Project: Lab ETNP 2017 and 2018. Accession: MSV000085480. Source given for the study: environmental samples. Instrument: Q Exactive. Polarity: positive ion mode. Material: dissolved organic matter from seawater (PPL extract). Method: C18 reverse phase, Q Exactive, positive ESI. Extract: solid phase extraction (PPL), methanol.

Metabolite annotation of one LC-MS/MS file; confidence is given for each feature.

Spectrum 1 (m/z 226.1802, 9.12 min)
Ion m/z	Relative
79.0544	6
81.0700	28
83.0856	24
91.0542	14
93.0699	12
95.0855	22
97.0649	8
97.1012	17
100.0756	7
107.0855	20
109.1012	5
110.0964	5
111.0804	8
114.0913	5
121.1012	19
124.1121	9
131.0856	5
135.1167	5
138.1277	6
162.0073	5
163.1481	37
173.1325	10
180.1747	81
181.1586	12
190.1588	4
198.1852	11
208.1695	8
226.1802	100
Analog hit: Brassylic acid | O=C(O)CCCCCCCCCCCC(=O)O | [M+H-H2O]+ | delta -0.9840 | +HN -O. Ion formula C13H24NO2+. Most simply O replaced by NH (such as acid to amide), position undetermined. Treat the relationship as a lead only.
Peak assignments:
  79.0544 C6H7+
  81.0700 C6H9+
  83.0856 C6H11+
  91.0542 C7H7+
  93.0699 C7H9+
  95.0855 C7H11+
  97.0649 C6H9O+
  97.1012 C7H13+
  100.0756 C5H10NO+
  107.0855 C8H11+
  109.1012 C8H13+
  110.0964 C7H12N+
  111.0804 C7H11O+
  114.0913 C6H12NO+
  121.1012 C9H13+
  124.1121 C8H14N+
  131.0856 C10H11+ (C3H13NO2 lost)
  135.1167 C10H15+ (C3H9NO2 lost)
  138.1277 C9H16N+ (C4H8O2 lost)
  163.1481 C12H19+ (CH5NO2 lost)
  173.1325 C13H17+ (2 H2O + NH3 lost)
  180.1747 C12H22N+ (CH2O2 lost)
  181.1586 C12H21O+ (CH3NO lost)
  190.1588 C13H20N+ (2 H2O lost)
  208.1695 C13H22NO+ (H2O lost)
  226.1802 C13H24NO2+ (precursor)

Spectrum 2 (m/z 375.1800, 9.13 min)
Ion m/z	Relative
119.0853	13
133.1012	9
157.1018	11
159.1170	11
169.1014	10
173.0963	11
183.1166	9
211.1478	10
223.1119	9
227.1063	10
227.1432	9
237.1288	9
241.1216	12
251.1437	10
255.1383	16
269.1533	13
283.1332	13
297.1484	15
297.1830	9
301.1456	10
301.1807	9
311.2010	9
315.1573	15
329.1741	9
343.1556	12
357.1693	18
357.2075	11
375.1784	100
Composition C21H27O6+; not identified further. Confidence 1.00.
Peak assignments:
  119.0853 C9H11+
  133.1012 C10H13+
  157.1018 C12H13+
  159.1170 C12H15+
  169.1014 C13H13+
  173.0963 C12H13O+
  183.1166 C14H15+
  211.1478 C16H19+
  223.1119 C16H15O+
  227.1063 C15H15O2+
  227.1432 C16H19O+
  241.1216 C16H17O2+
  251.1437 C18H19O+
  255.1383 C17H19O2+
  269.1533 C18H21O2+
  283.1332 C18H19O3+ (C3H8O3 lost)
  297.1484 C19H21O3+ (C2H6O3 lost)
  301.1807 C19H25O3+ (C2H2O3 lost)
  329.1741 C20H25O4+ (CH2O2 lost)
  357.1693 C21H25O5+ (H2O lost)
  375.1784 C21H27O6+ (precursor)

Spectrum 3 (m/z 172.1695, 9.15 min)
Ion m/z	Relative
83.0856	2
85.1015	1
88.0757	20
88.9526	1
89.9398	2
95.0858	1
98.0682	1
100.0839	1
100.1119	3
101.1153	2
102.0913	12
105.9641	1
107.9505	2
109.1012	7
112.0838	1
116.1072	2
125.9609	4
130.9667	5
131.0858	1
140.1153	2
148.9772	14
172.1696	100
Ion C10H22NO+, likely [M+H]+ of C10H21NO; structure open. Confidence 0.97.
Ranked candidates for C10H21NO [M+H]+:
  Decanamide, CCCCCCCCCC(N)=O 12%
  N,N-Dimethyloctanamide, CCCCCCCC(=O)N(C)C 7%
  something else 81%
Peak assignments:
  83.0856 C6H11+ (C4H11NO lost)
  85.1015 C6H13+ (C4H9NO lost)
  88.0757 C4H10NO+ (C6H12 lost)
  95.0858 C7H11+ (C3H11NO lost)
  100.1119 C6H14N+ (C4H8O lost)
  102.0913 C5H12NO+ (C5H10 lost)
  109.1012 C8H13+ (C2H9NO lost)
  116.1072 C6H14NO+ (C4H8 lost)
  172.1696 C10H22NO+ (precursor)

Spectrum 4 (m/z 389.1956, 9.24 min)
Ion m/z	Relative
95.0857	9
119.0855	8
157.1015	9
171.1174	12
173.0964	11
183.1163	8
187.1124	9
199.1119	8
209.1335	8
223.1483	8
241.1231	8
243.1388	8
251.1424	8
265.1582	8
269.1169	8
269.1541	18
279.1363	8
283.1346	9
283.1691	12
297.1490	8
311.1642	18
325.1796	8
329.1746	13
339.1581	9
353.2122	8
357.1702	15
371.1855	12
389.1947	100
Composition C22H29O6+; not identified further. Confidence 1.00.
Peak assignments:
  95.0857 C7H11+
  119.0855 C9H11+
  157.1015 C12H13+
  171.1174 C13H15+
  173.0964 C12H13O+
  183.1163 C14H15+
  187.1124 C13H15O+
  199.1119 C14H15O+
  209.1335 C16H17+
  223.1483 C17H19+
  241.1231 C16H17O2+
  243.1388 C16H19O2+
  251.1424 C18H19O+
  265.1582 C19H21O+
  269.1169 C17H17O3+
  269.1541 C18H21O2+
  283.1691 C19H23O2+
  297.1490 C19H21O3+ (C3H8O3 lost)
  311.1642 C20H23O3+ (C2H6O3 lost)
  325.1796 C21H25O3+ (CH2O2 + H2O lost)
  329.1746 C20H25O4+ (C2H4O2 lost)
  339.1581 C21H23O4+ (CH6O2 lost)
  357.1702 C21H25O5+ (CH4O lost)
  371.1855 C22H27O5+ (H2O lost)
  389.1947 C22H29O6+ (precursor)

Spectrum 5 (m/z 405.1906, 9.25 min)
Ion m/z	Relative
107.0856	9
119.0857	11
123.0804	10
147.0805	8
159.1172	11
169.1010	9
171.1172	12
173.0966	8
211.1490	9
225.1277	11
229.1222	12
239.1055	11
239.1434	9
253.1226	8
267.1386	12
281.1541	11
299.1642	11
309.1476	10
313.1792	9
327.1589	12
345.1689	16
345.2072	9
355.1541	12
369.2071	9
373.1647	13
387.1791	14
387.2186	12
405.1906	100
Ion C22H29O7+, likely [M+H]+ of C22H28O7; structure open. Confidence 0.71.
Peak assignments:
  107.0856 C8H11+
  119.0857 C9H11+
  123.0804 C8H11O+
  147.0805 C10H11O+
  159.1172 C12H15+
  169.1010 C13H13+
  171.1172 C13H15+
  173.0966 C12H13O+
  211.1490 C16H19+
  225.1277 C16H17O+
  229.1222 C15H17O2+
  239.1434 C17H19O+
  253.1226 C17H17O2+
  267.1386 C18H19O2+
  281.1541 C19H21O2+
  299.1642 C19H23O3+
  309.1476 C20H21O3+ (C2H8O4 lost)
  313.1792 C20H25O3+ (C2H4O4 lost)
  327.1589 C20H23O4+ (C2H6O3 lost)
  345.1689 C20H25O5+ (C2H4O2 lost)
  355.1541 C21H23O5+ (CH6O2 lost)
  373.1647 C21H25O6+ (CH4O lost)
  387.1791 C22H27O6+ (H2O lost)
  405.1906 C22H29O7+ (precursor)

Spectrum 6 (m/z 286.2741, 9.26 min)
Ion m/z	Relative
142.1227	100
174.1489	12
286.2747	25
Composition C17H36NO2+; not identified further. Confidence 0.99.
Peak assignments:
  142.1227 C8H16NO+
  174.1489 C9H20NO2+
  286.2747 C17H36NO2+ (precursor)

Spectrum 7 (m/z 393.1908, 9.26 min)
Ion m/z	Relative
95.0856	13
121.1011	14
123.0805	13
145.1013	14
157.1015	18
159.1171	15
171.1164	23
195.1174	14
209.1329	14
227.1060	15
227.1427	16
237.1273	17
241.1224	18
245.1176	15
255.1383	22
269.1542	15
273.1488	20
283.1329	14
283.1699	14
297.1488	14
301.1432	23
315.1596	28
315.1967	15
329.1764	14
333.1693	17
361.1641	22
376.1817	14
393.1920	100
Ion C21H29O7+, likely [M+H]+ of C21H28O7; structure open. Confidence 0.71.
Ranked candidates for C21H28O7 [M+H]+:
  C=C1CC23CC1(O)CCC2C1=CC(O)C(O)C(C)(C(=O)OC)C1C3C(=O)OC 6%
  COC12OCC(O)C1(C)CCC1C2=CC2OC(=O)C3(C)C2C12CCC3(O)OC2 6%
  C=C1CC23CC1(O)CCC2C1=CC(OC)C(O)C(C)(C(=O)O)C1C3C(=O)OC 3%
  something else 85%
Peak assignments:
  95.0856 C7H11+
  121.1011 C9H13+
  123.0805 C8H11O+
  145.1013 C11H13+
  157.1015 C12H13+
  159.1171 C12H15+
  171.1164 C13H15+
  195.1174 C15H15+
  209.1329 C16H17+
  227.1060 C15H15O2+
  227.1427 C16H19O+
  241.1224 C16H17O2+
  245.1176 C15H17O3+
  255.1383 C17H19O2+
  269.1542 C18H21O2+
  273.1488 C17H21O3+
  283.1329 C18H19O3+
  283.1699 C19H23O2+
  297.1488 C19H21O3+ (C2H8O4 lost)
  301.1432 C18H21O4+ (C3H8O3 lost)
  315.1596 C19H23O4+ (C2H6O3 lost)
  333.1693 C19H25O5+ (C2H4O2 lost)
  361.1641 C20H25O6+ (CH4O lost)
  393.1920 C21H29O7+ (precursor)

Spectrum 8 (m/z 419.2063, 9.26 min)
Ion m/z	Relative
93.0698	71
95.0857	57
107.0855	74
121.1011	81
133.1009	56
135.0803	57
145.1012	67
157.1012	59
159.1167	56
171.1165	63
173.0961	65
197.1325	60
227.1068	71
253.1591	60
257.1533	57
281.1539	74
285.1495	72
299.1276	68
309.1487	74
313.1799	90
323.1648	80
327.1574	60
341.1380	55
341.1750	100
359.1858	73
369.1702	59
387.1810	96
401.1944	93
Not annotated.

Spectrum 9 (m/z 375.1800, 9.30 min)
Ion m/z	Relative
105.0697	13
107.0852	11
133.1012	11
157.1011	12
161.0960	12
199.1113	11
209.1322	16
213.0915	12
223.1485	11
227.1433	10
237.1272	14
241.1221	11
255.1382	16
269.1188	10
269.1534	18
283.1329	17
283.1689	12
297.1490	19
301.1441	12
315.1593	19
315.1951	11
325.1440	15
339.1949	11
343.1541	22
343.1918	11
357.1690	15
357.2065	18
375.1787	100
Composition C21H27O6+; not identified further. Confidence 1.00.
Peak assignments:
  105.0697 C8H9+
  107.0852 C8H11+
  133.1012 C10H13+
  157.1011 C12H13+
  161.0960 C11H13O+
  199.1113 C14H15O+
  209.1322 C16H17+
  213.0915 C14H13O2+
  223.1485 C17H19+
  227.1433 C16H19O+
  237.1272 C17H17O+
  241.1221 C16H17O2+
  255.1382 C17H19O2+
  269.1534 C18H21O2+
  283.1329 C18H19O3+ (C3H8O3 lost)
  283.1689 C19H23O2+ (C2H4O4 lost)
  297.1490 C19H21O3+ (C2H6O3 lost)
  301.1441 C18H21O4+ (C3H6O2 lost)
  315.1593 C19H23O4+ (C2H4O2 lost)
  325.1440 C20H21O4+ (CH6O2 lost)
  343.1541 C20H23O5+ (CH4O lost)
  357.1690 C21H25O5+ (H2O lost)
  375.1787 C21H27O6+ (precursor)

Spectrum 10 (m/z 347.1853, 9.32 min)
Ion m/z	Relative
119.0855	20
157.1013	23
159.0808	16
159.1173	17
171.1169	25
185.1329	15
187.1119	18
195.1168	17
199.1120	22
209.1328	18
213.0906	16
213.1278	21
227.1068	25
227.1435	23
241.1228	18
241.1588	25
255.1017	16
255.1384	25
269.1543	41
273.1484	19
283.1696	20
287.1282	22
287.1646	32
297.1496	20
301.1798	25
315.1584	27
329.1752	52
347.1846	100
Composition C20H27O5+; not identified further. Confidence 1.00.
Peak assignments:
  119.0855 C9H11+
  157.1013 C12H13+
  159.0808 C11H11O+
  159.1173 C12H15+
  171.1169 C13H15+
  185.1329 C14H17+
  187.1119 C13H15O+
  195.1168 C15H15+
  199.1120 C14H15O+
  209.1328 C16H17+
  213.0906 C14H13O2+
  213.1278 C15H17O+
  227.1068 C15H15O2+
  227.1435 C16H19O+
  241.1228 C16H17O2+
  241.1588 C17H21O+
  255.1384 C17H19O2+ (C3H8O3 lost)
  269.1543 C18H21O2+ (C2H6O3 lost)
  273.1484 C17H21O3+ (C3H6O2 lost)
  283.1696 C19H23O2+ (CH2O2 + H2O lost)
  287.1282 C17H19O4+ (C3H8O lost)
  287.1646 C18H23O3+ (C2H4O2 lost)
  301.1798 C19H25O3+ (CH2O2 lost)
  315.1584 C19H23O4+ (CH4O lost)
  329.1752 C20H25O4+ (H2O lost)
  347.1846 C20H27O5+ (precursor)

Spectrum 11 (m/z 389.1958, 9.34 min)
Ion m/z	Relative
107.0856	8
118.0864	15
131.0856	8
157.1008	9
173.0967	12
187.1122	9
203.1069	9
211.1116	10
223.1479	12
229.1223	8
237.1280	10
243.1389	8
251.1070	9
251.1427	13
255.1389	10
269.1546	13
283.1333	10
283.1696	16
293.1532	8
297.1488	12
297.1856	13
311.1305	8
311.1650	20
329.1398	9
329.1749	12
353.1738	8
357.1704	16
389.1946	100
Composition C22H29O6+; not identified further. Confidence 1.00.
Peak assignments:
  107.0856 C8H11+
  131.0856 C10H11+
  157.1008 C12H13+
  173.0967 C12H13O+
  187.1122 C13H15O+
  203.1069 C13H15O2+
  211.1116 C15H15O+
  223.1479 C17H19+
  229.1223 C15H17O2+
  237.1280 C17H17O+
  243.1389 C16H19O2+
  251.1427 C18H19O+
  255.1389 C17H19O2+
  283.1333 C18H19O3+
  283.1696 C19H23O2+
  293.1532 C20H21O2+ (C2H8O4 lost)
  297.1488 C19H21O3+ (C3H8O3 lost)
  297.1856 C20H25O2+ (C2H4O4 lost)
  311.1650 C20H23O3+ (C2H6O3 lost)
  329.1749 C20H25O4+ (C2H4O2 lost)
  353.1738 C22H25O4+ (2 H2O lost)
  357.1704 C21H25O5+ (CH4O lost)
  389.1946 C22H29O6+ (precursor)

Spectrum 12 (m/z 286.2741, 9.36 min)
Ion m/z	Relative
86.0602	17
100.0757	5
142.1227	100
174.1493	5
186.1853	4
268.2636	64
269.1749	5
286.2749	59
Composition C17H36NO2+; not identified further. Confidence 0.99.
Peak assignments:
  86.0602 C4H8NO+
  100.0757 C5H10NO+
  142.1227 C8H16NO+
  174.1493 C9H20NO2+
  268.2636 C17H34NO+ (H2O lost)
  286.2749 C17H36NO2+ (precursor)

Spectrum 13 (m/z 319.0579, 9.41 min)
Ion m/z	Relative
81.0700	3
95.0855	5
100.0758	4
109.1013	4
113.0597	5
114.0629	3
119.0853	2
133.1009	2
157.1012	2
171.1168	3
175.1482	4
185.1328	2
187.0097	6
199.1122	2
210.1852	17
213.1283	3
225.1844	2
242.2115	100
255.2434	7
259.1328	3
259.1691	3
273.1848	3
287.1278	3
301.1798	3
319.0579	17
Unknown.

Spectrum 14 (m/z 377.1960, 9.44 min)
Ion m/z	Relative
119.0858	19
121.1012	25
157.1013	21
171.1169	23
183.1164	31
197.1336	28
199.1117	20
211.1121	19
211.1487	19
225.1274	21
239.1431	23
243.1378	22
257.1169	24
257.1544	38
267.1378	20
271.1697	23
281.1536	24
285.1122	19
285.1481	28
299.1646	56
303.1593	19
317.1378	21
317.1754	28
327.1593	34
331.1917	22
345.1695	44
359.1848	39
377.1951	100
Ion C21H29O6+, likely [M+H]+ of C21H28O6; structure open. Confidence 0.87.
Peak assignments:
  119.0858 C9H11+
  121.1012 C9H13+
  157.1013 C12H13+
  171.1169 C13H15+
  183.1164 C14H15+
  199.1117 C14H15O+
  211.1121 C15H15O+
  211.1487 C16H19+
  225.1274 C16H17O+
  239.1431 C17H19O+
  243.1378 C16H19O2+
  257.1169 C16H17O3+
  257.1544 C17H21O2+
  267.1378 C18H19O2+
  271.1697 C18H23O2+
  281.1536 C19H21O2+ (C2H8O4 lost)
  285.1481 C18H21O3+ (C3H8O3 lost)
  299.1646 C19H23O3+ (C2H6O3 lost)
  303.1593 C18H23O4+ (C3H6O2 lost)
  317.1378 C18H21O5+ (C3H8O lost)
  317.1754 C19H25O4+ (C2H4O2 lost)
  327.1593 C20H23O4+ (CH6O2 lost)
  345.1695 C20H25O5+ (CH4O lost)
  359.1848 C21H27O5+ (H2O lost)
  377.1951 C21H29O6+ (precursor)

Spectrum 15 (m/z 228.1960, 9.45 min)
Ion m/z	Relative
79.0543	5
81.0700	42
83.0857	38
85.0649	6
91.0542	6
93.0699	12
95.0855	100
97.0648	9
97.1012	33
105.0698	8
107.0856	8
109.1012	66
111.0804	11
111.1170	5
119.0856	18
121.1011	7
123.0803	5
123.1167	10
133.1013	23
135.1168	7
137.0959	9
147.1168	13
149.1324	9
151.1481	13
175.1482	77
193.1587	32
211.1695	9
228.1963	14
Composition C13H26NO2+; not identified further. Class: Fatty Acyls. Confidence 1.00.
Peak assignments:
  79.0543 C6H7+
  81.0700 C6H9+
  83.0857 C6H11+
  85.0649 C5H9O+
  91.0542 C7H7+
  93.0699 C7H9+
  95.0855 C7H11+
  97.0648 C6H9O+
  97.1012 C7H13+
  105.0698 C8H9+
  107.0856 C8H11+
  109.1012 C8H13+
  111.0804 C7H11O+
  111.1170 C8H15+
  119.0856 C9H11+
  121.1011 C9H13+
  123.0803 C8H11O+
  123.1167 C9H15+
  133.1013 C10H13+ (C3H13NO2 lost)
  135.1168 C10H15+ (C3H11NO2 lost)
  147.1168 C11H15+ (C2H11NO2 lost)
  149.1324 C11H17+ (C2H9NO2 lost)
  151.1481 C11H19+ (C2H7NO2 lost)
  175.1482 C13H19+ (2 H2O + NH3 lost)
  193.1587 C13H21O+ (H2O + NH3 lost)
  211.1695 C13H23O2+ (NH3 lost)
  228.1963 C13H26NO2+ (precursor)

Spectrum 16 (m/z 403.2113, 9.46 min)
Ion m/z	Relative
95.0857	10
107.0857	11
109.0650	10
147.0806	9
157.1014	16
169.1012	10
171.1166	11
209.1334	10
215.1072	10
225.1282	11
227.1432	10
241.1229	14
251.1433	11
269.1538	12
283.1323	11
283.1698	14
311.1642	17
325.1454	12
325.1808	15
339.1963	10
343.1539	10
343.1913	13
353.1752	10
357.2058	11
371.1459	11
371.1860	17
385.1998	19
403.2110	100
Composition C23H31O6+; not identified further. Confidence 0.99.
Peak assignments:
  95.0857 C7H11+
  107.0857 C8H11+
  109.0650 C7H9O+
  147.0806 C10H11O+
  157.1014 C12H13+
  169.1012 C13H13+
  171.1166 C13H15+
  209.1334 C16H17+
  215.1072 C14H15O2+
  225.1282 C16H17O+
  227.1432 C16H19O+
  241.1229 C16H17O2+
  251.1433 C18H19O+
  269.1538 C18H21O2+
  283.1323 C18H19O3+
  283.1698 C19H23O2+
  311.1642 C20H23O3+ (C3H8O3 lost)
  325.1808 C21H25O3+ (C2H6O3 lost)
  339.1963 C22H27O3+ (CH2O2 + H2O lost)
  343.1539 C20H23O5+ (C3H8O lost)
  343.1913 C21H27O4+ (C2H4O2 lost)
  353.1752 C22H25O4+ (CH6O2 lost)
  357.2058 C22H29O4+ (CH2O2 lost)
  371.1860 C22H27O5+ (CH4O lost)
  385.1998 C23H29O5+ (H2O lost)
  403.2110 C23H31O6+ (precursor)

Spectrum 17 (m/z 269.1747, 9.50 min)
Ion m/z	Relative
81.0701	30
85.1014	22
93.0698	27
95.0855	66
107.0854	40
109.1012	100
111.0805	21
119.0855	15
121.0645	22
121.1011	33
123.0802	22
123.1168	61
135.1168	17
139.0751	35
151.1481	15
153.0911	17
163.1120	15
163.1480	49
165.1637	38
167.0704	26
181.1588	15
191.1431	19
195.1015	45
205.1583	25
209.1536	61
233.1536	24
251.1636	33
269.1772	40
Composition C15H25O4+; not identified further. Confidence 1.00.
Peak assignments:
  81.0701 C6H9+
  85.1014 C6H13+
  93.0698 C7H9+
  95.0855 C7H11+
  107.0854 C8H11+
  109.1012 C8H13+
  111.0805 C7H11O+
  119.0855 C9H11+
  121.0645 C8H9O+
  121.1011 C9H13+
  123.0802 C8H11O+
  123.1168 C9H15+
  135.1168 C10H15+
  139.0751 C8H11O2+
  151.1481 C11H19+
  153.0911 C9H13O2+
  163.1120 C11H15O+
  163.1480 C12H19+
  165.1637 C12H21+
  167.0704 C9H11O3+
  181.1588 C12H21O+ (C3H4O3 lost)
  191.1431 C13H19O+ (C2H6O3 lost)
  195.1015 C11H15O3+ (C4H10O lost)
  205.1583 C14H21O+ (CH2O2 + H2O lost)
  209.1536 C13H21O2+ (C2H4O2 lost)
  233.1536 C15H21O2+ (2 H2O lost)
  251.1636 C15H23O3+ (H2O lost)
  269.1772 C15H25O4+ (precursor)

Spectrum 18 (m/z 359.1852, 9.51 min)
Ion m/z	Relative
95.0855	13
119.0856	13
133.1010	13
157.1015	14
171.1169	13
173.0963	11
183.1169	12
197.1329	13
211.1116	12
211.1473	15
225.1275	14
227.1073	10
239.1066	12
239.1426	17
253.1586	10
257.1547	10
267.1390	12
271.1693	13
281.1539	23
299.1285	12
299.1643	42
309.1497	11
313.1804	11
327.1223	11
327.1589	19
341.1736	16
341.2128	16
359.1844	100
Composition C21H27O5+; not identified further. Confidence 1.00.
Peak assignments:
  95.0855 C7H11+
  119.0856 C9H11+
  133.1010 C10H13+
  157.1015 C12H13+
  171.1169 C13H15+
  173.0963 C12H13O+
  183.1169 C14H15+
  197.1329 C15H17+
  211.1116 C15H15O+
  211.1473 C16H19+
  225.1275 C16H17O+
  227.1073 C15H15O2+
  239.1066 C16H15O2+
  239.1426 C17H19O+
  253.1586 C18H21O+
  271.1693 C18H23O2+ (C3H4O3 lost)
  281.1539 C19H21O2+ (C2H6O3 lost)
  299.1285 C18H19O4+ (C3H8O lost)
  299.1643 C19H23O3+ (C2H4O2 lost)
  313.1804 C20H25O3+ (CH2O2 lost)
  327.1589 C20H23O4+ (CH4O lost)
  341.1736 C21H25O4+ (H2O lost)
  359.1844 C21H27O5+ (precursor)

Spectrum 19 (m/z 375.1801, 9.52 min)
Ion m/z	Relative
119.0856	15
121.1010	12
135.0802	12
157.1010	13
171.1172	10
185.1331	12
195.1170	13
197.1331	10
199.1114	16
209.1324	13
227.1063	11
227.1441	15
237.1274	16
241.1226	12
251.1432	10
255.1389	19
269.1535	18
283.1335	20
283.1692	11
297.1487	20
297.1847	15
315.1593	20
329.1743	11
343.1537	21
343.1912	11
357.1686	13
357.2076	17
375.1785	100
Composition C21H27O6+; not identified further. Confidence 0.99.
Peak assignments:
  119.0856 C9H11+
  121.1010 C9H13+
  135.0802 C9H11O+
  157.1010 C12H13+
  171.1172 C13H15+
  185.1331 C14H17+
  195.1170 C15H15+
  197.1331 C15H17+
  199.1114 C14H15O+
  209.1324 C16H17+
  227.1063 C15H15O2+
  237.1274 C17H17O+
  241.1226 C16H17O2+
  251.1432 C18H19O+
  255.1389 C17H19O2+
  269.1535 C18H21O2+
  283.1335 C18H19O3+ (C3H8O3 lost)
  283.1692 C19H23O2+ (C2H4O4 lost)
  297.1487 C19H21O3+ (C2H6O3 lost)
  297.1847 C20H25O2+ (CH2O4 lost)
  315.1593 C19H23O4+ (C2H4O2 lost)
  329.1743 C20H25O4+ (CH2O2 lost)
  343.1537 C20H23O5+ (CH4O lost)
  357.1686 C21H25O5+ (H2O lost)
  375.1785 C21H27O6+ (precursor)

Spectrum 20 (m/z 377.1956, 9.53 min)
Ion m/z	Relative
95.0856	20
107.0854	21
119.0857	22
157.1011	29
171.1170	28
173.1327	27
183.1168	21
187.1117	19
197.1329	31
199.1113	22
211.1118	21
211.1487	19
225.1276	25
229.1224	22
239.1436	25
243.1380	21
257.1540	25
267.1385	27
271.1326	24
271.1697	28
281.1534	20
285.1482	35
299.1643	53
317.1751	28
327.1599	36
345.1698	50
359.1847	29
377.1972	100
Ion C21H29O6+, likely [M+H]+ of C21H28O6; structure open. Confidence 0.86.
Peak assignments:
  95.0856 C7H11+
  107.0854 C8H11+
  119.0857 C9H11+
  157.1011 C12H13+
  171.1170 C13H15+
  173.1327 C13H17+
  183.1168 C14H15+
  187.1117 C13H15O+
  197.1329 C15H17+
  199.1113 C14H15O+
  211.1118 C15H15O+
  211.1487 C16H19+
  225.1276 C16H17O+
  229.1224 C15H17O2+
  239.1436 C17H19O+
  243.1380 C16H19O2+
  257.1540 C17H21O2+
  267.1385 C18H19O2+
  271.1326 C17H19O3+
  271.1697 C18H23O2+
  281.1534 C19H21O2+ (C2H8O4 lost)
  285.1482 C18H21O3+ (C3H8O3 lost)
  299.1643 C19H23O3+ (C2H6O3 lost)
  317.1751 C19H25O4+ (C2H4O2 lost)
  327.1599 C20H23O4+ (CH6O2 lost)
  345.1698 C20H25O5+ (CH4O lost)
  359.1847 C21H27O5+ (H2O lost)
  377.1972 C21H29O6+ (precursor)
